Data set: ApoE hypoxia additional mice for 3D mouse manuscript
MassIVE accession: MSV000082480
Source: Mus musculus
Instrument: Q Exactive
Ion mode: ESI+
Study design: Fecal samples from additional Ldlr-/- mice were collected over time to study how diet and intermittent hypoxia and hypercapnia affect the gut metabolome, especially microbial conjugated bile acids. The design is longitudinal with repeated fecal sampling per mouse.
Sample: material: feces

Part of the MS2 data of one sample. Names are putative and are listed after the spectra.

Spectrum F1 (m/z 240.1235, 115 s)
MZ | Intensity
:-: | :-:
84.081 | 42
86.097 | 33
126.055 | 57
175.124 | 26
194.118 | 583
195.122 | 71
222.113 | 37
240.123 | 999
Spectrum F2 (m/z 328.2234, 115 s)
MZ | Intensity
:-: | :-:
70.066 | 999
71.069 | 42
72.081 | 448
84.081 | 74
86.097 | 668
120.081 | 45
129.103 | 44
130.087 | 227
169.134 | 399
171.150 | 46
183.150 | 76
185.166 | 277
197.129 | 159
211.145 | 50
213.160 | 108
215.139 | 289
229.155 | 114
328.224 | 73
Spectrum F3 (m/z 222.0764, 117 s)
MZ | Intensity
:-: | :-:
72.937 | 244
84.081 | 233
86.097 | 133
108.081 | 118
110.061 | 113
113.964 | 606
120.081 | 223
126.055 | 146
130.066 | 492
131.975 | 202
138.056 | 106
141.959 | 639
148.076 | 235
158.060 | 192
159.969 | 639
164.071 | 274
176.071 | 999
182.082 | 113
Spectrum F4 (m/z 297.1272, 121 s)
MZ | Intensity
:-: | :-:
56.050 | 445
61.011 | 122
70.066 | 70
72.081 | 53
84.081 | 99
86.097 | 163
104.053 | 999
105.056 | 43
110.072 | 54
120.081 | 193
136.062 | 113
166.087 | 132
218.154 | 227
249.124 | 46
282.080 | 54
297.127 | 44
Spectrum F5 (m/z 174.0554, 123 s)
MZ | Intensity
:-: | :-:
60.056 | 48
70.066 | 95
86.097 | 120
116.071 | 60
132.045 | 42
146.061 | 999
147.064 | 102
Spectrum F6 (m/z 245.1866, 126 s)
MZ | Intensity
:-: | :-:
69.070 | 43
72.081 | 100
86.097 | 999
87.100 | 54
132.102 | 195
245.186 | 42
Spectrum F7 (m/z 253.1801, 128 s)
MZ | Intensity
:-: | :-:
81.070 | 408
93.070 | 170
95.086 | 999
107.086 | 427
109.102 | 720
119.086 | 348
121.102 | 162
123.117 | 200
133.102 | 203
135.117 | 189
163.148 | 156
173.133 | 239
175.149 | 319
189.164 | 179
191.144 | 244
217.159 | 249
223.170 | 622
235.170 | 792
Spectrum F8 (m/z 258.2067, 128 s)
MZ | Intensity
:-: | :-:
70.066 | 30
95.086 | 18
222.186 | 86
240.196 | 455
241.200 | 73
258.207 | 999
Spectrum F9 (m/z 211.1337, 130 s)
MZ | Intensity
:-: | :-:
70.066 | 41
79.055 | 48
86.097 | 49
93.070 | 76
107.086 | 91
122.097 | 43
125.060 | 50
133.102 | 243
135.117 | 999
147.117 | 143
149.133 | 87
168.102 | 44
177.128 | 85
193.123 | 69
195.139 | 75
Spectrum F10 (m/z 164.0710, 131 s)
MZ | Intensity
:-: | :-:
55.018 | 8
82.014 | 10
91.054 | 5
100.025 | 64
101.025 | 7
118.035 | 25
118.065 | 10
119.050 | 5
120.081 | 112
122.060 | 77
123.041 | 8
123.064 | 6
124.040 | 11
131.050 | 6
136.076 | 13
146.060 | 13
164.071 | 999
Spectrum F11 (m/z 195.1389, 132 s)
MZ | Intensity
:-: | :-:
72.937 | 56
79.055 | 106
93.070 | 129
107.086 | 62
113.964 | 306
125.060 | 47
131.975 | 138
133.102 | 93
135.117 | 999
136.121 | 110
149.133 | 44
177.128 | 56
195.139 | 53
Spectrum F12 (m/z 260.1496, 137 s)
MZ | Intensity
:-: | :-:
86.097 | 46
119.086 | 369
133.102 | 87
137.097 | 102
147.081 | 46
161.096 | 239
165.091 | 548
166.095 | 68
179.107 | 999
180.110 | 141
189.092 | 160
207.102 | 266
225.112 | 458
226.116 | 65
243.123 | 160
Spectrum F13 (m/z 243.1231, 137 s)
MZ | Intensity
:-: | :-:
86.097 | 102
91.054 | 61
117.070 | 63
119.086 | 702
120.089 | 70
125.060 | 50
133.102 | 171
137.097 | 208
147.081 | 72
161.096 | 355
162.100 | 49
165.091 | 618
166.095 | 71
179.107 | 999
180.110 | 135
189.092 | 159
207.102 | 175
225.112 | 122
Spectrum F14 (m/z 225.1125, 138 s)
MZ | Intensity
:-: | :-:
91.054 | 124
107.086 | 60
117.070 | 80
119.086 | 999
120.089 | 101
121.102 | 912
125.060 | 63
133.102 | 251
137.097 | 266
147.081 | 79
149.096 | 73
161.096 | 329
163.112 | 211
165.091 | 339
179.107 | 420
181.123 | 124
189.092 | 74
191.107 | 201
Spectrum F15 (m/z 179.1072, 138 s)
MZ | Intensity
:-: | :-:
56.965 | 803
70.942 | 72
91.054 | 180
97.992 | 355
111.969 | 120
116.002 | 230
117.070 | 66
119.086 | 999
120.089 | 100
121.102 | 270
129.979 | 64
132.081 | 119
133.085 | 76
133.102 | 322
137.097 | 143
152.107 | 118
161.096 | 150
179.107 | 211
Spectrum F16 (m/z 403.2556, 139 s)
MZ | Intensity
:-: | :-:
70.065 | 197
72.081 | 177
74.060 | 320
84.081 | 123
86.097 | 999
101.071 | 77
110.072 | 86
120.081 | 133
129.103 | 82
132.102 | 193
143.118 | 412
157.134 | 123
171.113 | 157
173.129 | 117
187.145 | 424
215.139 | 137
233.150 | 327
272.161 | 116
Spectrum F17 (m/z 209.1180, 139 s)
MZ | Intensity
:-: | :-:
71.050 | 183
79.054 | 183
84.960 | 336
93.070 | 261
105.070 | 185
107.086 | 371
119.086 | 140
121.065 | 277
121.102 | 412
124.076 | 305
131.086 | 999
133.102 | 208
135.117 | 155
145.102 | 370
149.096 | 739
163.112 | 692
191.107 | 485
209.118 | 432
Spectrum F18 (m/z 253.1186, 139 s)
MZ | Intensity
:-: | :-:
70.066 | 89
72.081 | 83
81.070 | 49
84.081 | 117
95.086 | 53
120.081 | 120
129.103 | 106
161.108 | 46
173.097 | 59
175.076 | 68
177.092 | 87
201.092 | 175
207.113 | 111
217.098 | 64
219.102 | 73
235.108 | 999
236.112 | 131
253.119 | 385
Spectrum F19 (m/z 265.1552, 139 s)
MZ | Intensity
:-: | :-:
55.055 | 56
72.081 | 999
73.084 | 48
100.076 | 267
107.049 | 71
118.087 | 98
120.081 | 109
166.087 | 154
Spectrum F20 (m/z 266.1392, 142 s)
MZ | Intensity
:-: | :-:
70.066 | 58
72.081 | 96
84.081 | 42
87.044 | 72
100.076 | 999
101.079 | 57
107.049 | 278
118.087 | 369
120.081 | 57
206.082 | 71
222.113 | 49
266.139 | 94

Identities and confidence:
F1 (240.1235): C12H18NO4+; most likely C12H17NO4 as [M+H]+. No structure assigned. Likely class: Carboxylic acids and derivatives. Confidence 0.98.
Peak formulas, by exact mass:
  240.123 C12H18NO4+ (precursor)
  222.113 C12H16NO3+
  194.118 C11H16NO2+
  126.055 C6H8NO2+
  86.097 C5H12N+
  84.081 C5H10N+
F2 (328.2234): C16H30N3O4+; most likely C16H29N3O4 as [M+H]+. No structure assigned. Likely class: Carboxylic acids and derivatives.
Ranked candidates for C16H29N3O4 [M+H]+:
  0.08 Ile-Val-Pro, CCC(C)C(N)C(=O)NC(C(=O)N1CCCC1C(=O)O)C(C)C
  0.05 Leu-Val-Pro, CC(C)CC(N)C(=O)NC(C(=O)N1CCCC1C(=O)O)C(C)C
  0.87 not listed
Peak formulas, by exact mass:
  328.224 C16H30N3O4+ (precursor)
  229.155 C11H21N2O3+
  215.139 C10H19N2O3+
  213.160 C11H21N2O2+
  211.145 C11H19N2O2+
  197.129 C10H17N2O2+
  185.166 C10H21N2O+
  183.150 C10H19N2O+
  171.150 C9H19N2O+
  169.134 C9H17N2O+
  130.087 C6H12NO2+
  129.103 C6H13N2O+
  120.081 C8H10N+
  86.097 C5H12N+
  84.081 C5H10N+
  72.081 C4H10N+
  70.066 C4H8N+
F3 (222.0764): The ion is C11H12NO4+.
Peak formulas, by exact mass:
  176.071 C10H10NO2+
  164.071 C9H10NO2+
  158.060 C10H8NO+
  148.076 C9H10NO+
  138.056 C7H8NO2+
  130.066 C9H8N+
  126.055 C6H8NO2+
  120.081 C8H10N+
  110.061 C6H8NO+
  108.081 C7H10N+
F4 (297.1272): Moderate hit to H-Met-Phe-OH, CSCCC(N)C(=O)NC(Cc1ccccc1)C(=O)O; C14H20N2O3S as [M+H]+. The formula is firmer than the structure. Compound class: Carboxylic acids and derivatives.
Peak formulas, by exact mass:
  297.127 C14H21N2O3S+ (precursor)
  249.124 C13H17N2O3+
  166.087 C9H12NO2+
  120.081 C8H10N+
  104.053 C4H10NS+
  86.097 C5H12N+
  84.081 C5H10N+
  72.081 C4H10N+
  70.066 C4H8N+
  61.011 C2H5S+
  56.050 C3H6N+
F5 (174.0554): The ion is C10H8NO2+.
Ranked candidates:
  0.09 N-Phenylmaleimide, O=C1C=CC(=O)N1c1ccccc1 as [M+H]+
  0.06 (2-oxo-2,3-dihydro-1H-indol-3-yl)acetic acid, O=C(O)CC1C(O)=Nc2ccccc21 as [M+H-H2O]+
  0.85 not listed
Peak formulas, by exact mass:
  146.061 C9H8NO+
  132.045 C8H6NO+
F6 (245.1866): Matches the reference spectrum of H-Leu-Ile-OH. Formula C12H24N2O3, ion [M+H]+, structure OC(=O)C(NC(=O)C(N)CC(C)C)C(C)CC. No standard was run, so an isomer is possible. Compound class: Organic acids and derivatives > Carboxylic acids and derivatives.
Peak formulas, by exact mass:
  245.186 C12H25N2O3+ (precursor)
  132.102 C6H14NO2+
  86.097 C5H12N+
  72.081 C4H10N+
  69.070 C5H9+
F7 (253.1801): C15H25O3+; most likely C15H24O3 as [M+H]+. No structure assigned.
Peak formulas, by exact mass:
  235.170 C15H23O2+
  223.170 C14H23O2+
  217.159 C15H21O+
  191.144 C13H19O+
  189.164 C14H21+
  175.149 C13H19+
  173.133 C13H17+
  163.148 C12H19+
  135.117 C10H15+
  133.102 C10H13+
  123.117 C9H15+
  121.102 C9H13+
  119.086 C9H11+
  109.102 C8H13+
  107.086 C8H11+
  95.086 C7H11+
  93.070 C7H9+
  81.070 C6H9+
F8 (258.2067): C14H28NO3+; most likely C14H27NO3 as [M+H]+. No structure assigned. Confidence 0.95.
Ranked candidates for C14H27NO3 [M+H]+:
  0.21 CC1NC(CCCCCCCC(=O)O)CCC1O
  0.79 not listed
Peak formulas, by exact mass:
  258.207 C14H28NO3+ (precursor)
  240.196 C14H26NO2+
  222.186 C14H24NO+
  95.086 C7H11+
  70.066 C4H8N+
F9 (211.1337): The ion is C12H19O3+. Confidence 1.00.
Peak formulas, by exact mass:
  193.123 C12H17O2+
  149.133 C11H17+
  147.117 C11H15+
  135.117 C10H15+
  133.102 C10H13+
  125.060 C7H9O2+
  107.086 C8H11+
  93.070 C7H9+
  79.055 C6H7+
F10 (164.0710): The ion is C9H10NO2+. Confidence 0.99.
Ranked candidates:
  0.07 Tyrosine, NC(Cc1ccc(O)cc1)C(=O)O as [M+H-H2O]+
  0.04 7-Hydroxy-3,4-dihydrocarbostyril, O=C1CCc2ccc(O)cc2N1 as [M+H]+
  0.89 not listed
Peak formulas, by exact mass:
  164.071 C9H10NO2+ (precursor)
  146.060 C9H8NO+
  136.076 C8H10NO+
  124.040 C6H6NO2+
  122.060 C7H8NO+
  120.081 C8H10N+
  119.050 C8H7O+
  118.065 C8H8N+
  91.054 C7H7+
  55.018 C3H3O+
F11 (195.1389): The ion is C12H19O2+. Confidence 1.00.
Peak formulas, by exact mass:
  195.139 C12H19O2+ (precursor)
  177.128 C12H17O+
  149.133 C11H17+
  135.117 C10H15+
  133.102 C10H13+
  125.060 C7H9O2+
  107.086 C8H11+
  93.070 C7H9+
  79.055 C6H7+
F12 (260.1496): The ion is C12H22NO5+.
Peak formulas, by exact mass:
  243.123 C12H19O5+
  225.112 C12H17O4+
  207.102 C12H15O3+
  189.092 C12H13O2+
  179.107 C11H15O2+
  165.091 C10H13O2+
  161.096 C11H13O+
  147.081 C10H11O+
  137.097 C9H13O+
  133.102 C10H13+
  119.086 C9H11+
F13 (243.1231): Formula only (level 4): ion C12H19O5+; adduct uncertain. Possibly an in-source product of F12.
Peak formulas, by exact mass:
  225.112 C12H17O4+
  207.102 C12H15O3+
  189.092 C12H13O2+
  179.107 C11H15O2+
  165.091 C10H13O2+
  161.096 C11H13O+
  147.081 C10H11O+
  137.097 C9H13O+
  133.102 C10H13+
  125.060 C7H9O2+
  119.086 C9H11+
  117.070 C9H9+
  91.054 C7H7+
F14 (225.1125): The ion is C12H17O4+. Co-elutes with F12, which gives this ion as a fragment: possibly formed in the source.
Peak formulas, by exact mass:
  189.092 C12H13O2+
  181.123 C11H17O2+
  179.107 C11H15O2+
  165.091 C10H13O2+
  163.112 C11H15O+
  161.096 C11H13O+
  149.096 C10H13O+
  147.081 C10H11O+
  137.097 C9H13O+
  133.102 C10H13+
  125.060 C7H9O2+
  121.102 C9H13+
  119.086 C9H11+
  117.070 C9H9+
  107.086 C8H11+
  91.054 C7H7+
F15 (179.1072): The ion is C11H15O2+.
Peak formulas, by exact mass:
  179.107 C11H15O2+ (precursor)
  161.096 C11H13O+
  137.097 C9H13O+
  133.102 C10H13+
  121.102 C9H13+
  119.086 C9H11+
  117.070 C9H9+
  91.054 C7H7+
F16 (403.2556): C18H35N4O6+; most likely C18H34N4O6 as [M+H]+. No structure assigned.
Peak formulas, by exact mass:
  272.161 C12H22N3O4+
  233.150 C10H21N2O4+
  215.139 C10H19N2O3+
  187.145 C9H19N2O2+
  173.129 C8H17N2O2+
  171.113 C8H15N2O2+
  157.134 C8H17N2O+
  143.118 C7H15N2O+
  132.102 C6H14NO2+
  129.103 C6H13N2O+
  120.081 C8H10N+
  110.072 C5H8N3+
  101.071 C4H9N2O+
  86.097 C5H12N+
  84.081 C5H10N+
  74.060 C3H8NO+
  72.081 C4H10N+
  70.065 C4H8N+
F17 (209.1180): The ion is C12H17O3+. Confidence 1.00.
Peak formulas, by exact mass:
  209.118 C12H17O3+ (precursor)
  191.107 C12H15O2+
  163.112 C11H15O+
  149.096 C10H13O+
  145.102 C11H13+
  135.117 C10H15+
  133.102 C10H13+
  131.086 C10H11+
  121.102 C9H13+
  121.065 C8H9O+
  119.086 C9H11+
  107.086 C8H11+
  105.070 C8H9+
  93.070 C7H9+
  79.054 C6H7+
  71.050 C4H7O+
F18 (253.1186): The ion is C12H17N2O4+. Another ion of the same compound would help confirm this.
Peak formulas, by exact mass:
  253.119 C12H17N2O4+ (precursor)
  235.108 C12H15N2O3+
  217.098 C12H13N2O2+
  207.113 C11H15N2O2+
  177.092 C11H13O2+
  175.076 C11H11O2+
  161.108 C10H13N2+
  129.103 C6H13N2O+
  120.081 C8H10N+
  95.086 C7H11+
  84.081 C5H10N+
  81.070 C6H9+
  72.081 C4H10N+
  70.066 C4H8N+
F19 (265.1552): C14H21N2O3+; most likely C14H20N2O3 as [M+H]+. No structure assigned. Likely class: Carboxylic acids and derivatives.
Ranked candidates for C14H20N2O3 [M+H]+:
  0.39 Valylphenylalanine, CC(C)C(N)C(=O)NC(Cc1ccccc1)C(=O)O
  0.61 not listed
Peak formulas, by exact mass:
  166.087 C9H12NO2+
  120.081 C8H10N+
  118.087 C5H12NO2+
  107.049 C7H7O+
  100.076 C5H10NO+
  72.081 C4H10N+
  55.055 C4H7+
F20 (266.1392): The ion is C14H20NO4+. Confidence 1.00.
Peak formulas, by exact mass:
  266.139 C14H20NO4+ (precursor)
  222.113 C12H16NO3+
  206.082 C11H12NO3+
  120.081 C8H10N+
  118.087 C5H12NO2+
  107.049 C7H7O+
  100.076 C5H10NO+
  87.044 C4H7O2+
  84.081 C5H10N+
  72.081 C4H10N+
  70.066 C4H8N+
